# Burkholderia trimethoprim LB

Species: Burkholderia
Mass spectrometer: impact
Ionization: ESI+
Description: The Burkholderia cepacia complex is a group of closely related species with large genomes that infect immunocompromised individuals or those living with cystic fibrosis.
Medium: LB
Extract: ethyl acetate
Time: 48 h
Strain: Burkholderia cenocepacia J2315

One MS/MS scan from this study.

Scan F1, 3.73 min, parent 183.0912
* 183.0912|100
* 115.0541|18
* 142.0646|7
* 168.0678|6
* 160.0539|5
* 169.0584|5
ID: The ion is C12H11N2+.
Peak assignments: 115.0541 = C9H7+ (C3H4N2 lost); 142.0646 = C10H8N+ (C2H3N lost); 168.0678 = C11H8N2+•; 183.0912 = C12H11N2+ (precursor)
